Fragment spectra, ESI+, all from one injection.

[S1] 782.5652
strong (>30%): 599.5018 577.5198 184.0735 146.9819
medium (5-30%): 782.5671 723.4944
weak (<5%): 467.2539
[M+Na]+ of PC 34:1, C42H82NO8P. Estimated probability 0.97. It comes off at 55.8 min.

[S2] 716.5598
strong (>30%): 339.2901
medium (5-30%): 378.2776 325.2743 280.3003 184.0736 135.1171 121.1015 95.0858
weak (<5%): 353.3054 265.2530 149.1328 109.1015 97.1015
Main product ions: 339.2901 C21H39O3+, 325.2743 C20H37O3+, 280.3003 C19H38N+. Ion C40H79NO7P+, likely [M+H]+ of C40H78NO7P; structure open. Class: Glycerophospholipids. Estimated probability 0.99. It comes off at 59.3 min.

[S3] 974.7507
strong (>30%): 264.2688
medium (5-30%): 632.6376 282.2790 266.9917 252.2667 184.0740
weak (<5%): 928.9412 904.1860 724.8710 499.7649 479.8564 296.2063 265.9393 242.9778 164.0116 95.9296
Assigned ions: 632.6376 C42H82NO2+, 282.2790 C18H36NO+, 264.2688 C18H34N+. Ion C54H104NO13+, likely [M+H]+ of C54H103NO13; structure open. Class: Sphingolipids. Estimated probability 0.96. It comes off at 62.1 min.

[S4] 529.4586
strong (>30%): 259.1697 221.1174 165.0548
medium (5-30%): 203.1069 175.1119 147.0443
Fragment formulas: 259.1697 C17H23O2+, 221.1174 C13H17O3+, 165.0548 C9H9O3+. Ion formula C35H61O3+; adduct and structure open. Class: Fatty Acyls. Estimated probability 0.99. It comes off at 62.8 min.

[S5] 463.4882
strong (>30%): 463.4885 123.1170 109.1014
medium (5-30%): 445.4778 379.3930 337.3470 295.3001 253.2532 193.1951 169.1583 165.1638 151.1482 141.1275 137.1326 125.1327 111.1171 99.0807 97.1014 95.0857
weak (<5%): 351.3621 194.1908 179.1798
Fragment formulas: 151.1482 C11H19+, 123.1170 C9H15+, 109.1014 C8H13+. Best ion formula, uncertain: C32H63O+. Estimated probability 0.62. It comes off at 62.8 min.

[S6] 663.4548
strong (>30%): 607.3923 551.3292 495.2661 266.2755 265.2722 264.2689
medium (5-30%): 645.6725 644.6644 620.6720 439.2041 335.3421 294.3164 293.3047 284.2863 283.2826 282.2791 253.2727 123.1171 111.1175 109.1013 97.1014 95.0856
Fragment formulas: 607.3923 C38H56O4P+, 551.3292 C34H48O4P+, 495.2661 C30H40O4P+, 439.2041 C26H32O4P+. Ion C42H64O4P+, likely [M+H]+ of C42H63O4P; structure open. Estimated probability 0.94. It comes off at 66.8 min.
Ranked candidates for C42H63O4P [M+H]+: 0.20 Tris(2,4-di-tert-butylphenyl)phosphate, CC(C)(C)c1ccc(OP(=O)(Oc2ccc(C(C)(C)C)cc2C(C)(C)C)Oc2ccc(C(C)(C)C)cc2C(C)(C)C)c(C(C)(C)C)c1; 0.04 tris(3,5-ditert-butylphenyl) phosphate, CC(C)(C)c1cc(OP(=O)(Oc2cc(C(C)(C)C)cc(C(C)(C)C)c2)Oc2cc(C(C)(C)C)cc(C(C)(C)C)c2)cc(C(C)(C)C)c1; 0.76 something else

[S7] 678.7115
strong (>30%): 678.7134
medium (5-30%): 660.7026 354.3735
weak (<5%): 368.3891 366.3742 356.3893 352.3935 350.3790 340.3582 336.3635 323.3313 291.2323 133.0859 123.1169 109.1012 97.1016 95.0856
Main product ions: 660.7026 C45H90NO+, 368.3891 C24H50NO+, 356.3893 C23H50NO+, 354.3735 C23H48NO+, 340.3582 C22H46NO+, 323.3313 C22H43O+. Ion formula C45H92NO2+; adduct and structure open. Estimated probability 0.94. It comes off at 68.7 min.

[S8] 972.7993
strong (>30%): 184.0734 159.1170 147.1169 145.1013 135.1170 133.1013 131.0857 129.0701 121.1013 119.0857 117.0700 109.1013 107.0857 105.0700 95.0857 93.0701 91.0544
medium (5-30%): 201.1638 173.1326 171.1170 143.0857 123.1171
Assigned ions: 131.0857 C10H11+, 95.0857 C7H11+, 91.0544 C7H7+. [M+NH4]+ of TG 60:10, C63H102O6; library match, given at the level the spectrum supports. (triacylglycerol). It comes off at 69.4 min.

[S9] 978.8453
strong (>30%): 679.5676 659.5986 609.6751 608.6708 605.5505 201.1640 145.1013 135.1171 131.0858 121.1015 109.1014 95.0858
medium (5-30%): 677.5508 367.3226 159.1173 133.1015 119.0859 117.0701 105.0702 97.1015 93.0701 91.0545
Best ion formula, uncertain: C63H112NO6+. Class: Glycerolipids. Estimated probability 0.65. It comes off at 71.1 min.

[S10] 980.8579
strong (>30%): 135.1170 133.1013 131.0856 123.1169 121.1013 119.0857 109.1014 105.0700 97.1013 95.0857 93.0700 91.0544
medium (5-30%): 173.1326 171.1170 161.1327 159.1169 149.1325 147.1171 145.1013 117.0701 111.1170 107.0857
Fragment formulas: 121.1013 C9H13+, 109.1014 C8H13+, 95.0857 C7H11+, 91.0544 C7H7+. Ion C63H114NO6+, likely [M+NH4]+ of C63H110O6; structure open. Class: Glycerolipids. Estimated probability 0.99. It comes off at 71.5 min.

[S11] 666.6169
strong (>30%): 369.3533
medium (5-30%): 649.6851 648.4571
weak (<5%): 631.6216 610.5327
[M+NH4]+ of CE 18:2, C45H76O2 (rule-based lipid annotation). It comes off at 71.9 min.

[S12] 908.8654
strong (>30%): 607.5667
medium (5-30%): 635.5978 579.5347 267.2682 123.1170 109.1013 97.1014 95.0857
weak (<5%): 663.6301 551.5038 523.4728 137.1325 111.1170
Main product ions: 635.5978 C41H79O4+, 607.5667 C39H75O4+, 579.5347 C37H71O4+, 267.2682 C18H35O+, 109.1013 C8H13+, 95.0857 C7H11+. Level 3: TG 54:0 | C57H110O6 | [M+NH4]+. It comes off at 72.8 min.

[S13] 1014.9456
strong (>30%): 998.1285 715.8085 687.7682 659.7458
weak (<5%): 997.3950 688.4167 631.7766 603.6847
Assigned ions: 715.8085 C51H103+, 659.7458 C47H95+, 603.6847 C43H87+. Ion formula C65H124NO6+; adduct and structure open. Class: Glycerolipids. Estimated probability 0.96. It comes off at 73.3 min.

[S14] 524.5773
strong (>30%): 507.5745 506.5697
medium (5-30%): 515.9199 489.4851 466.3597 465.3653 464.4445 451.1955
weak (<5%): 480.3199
Ion formula C35H74NO+; adduct and structure open. Estimated probability 0.91. It comes off at 79.9 min.
Ranked candidates for C35H73NO [M+H]+: 0.18 18-(heptadecylamino)octadecan-7-ol, CCCCCCCCCCCCCCCCCNCCCCCCCCCCCC(O)CCCCCC; 0.82 something else

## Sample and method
Species: Homo sapiens
Instrument: LTQ Orbitrap Velos
Treatment: mock infection (control)
Method: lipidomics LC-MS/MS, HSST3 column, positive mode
Material: primary lung fibroblasts
Time: 24 h
Study: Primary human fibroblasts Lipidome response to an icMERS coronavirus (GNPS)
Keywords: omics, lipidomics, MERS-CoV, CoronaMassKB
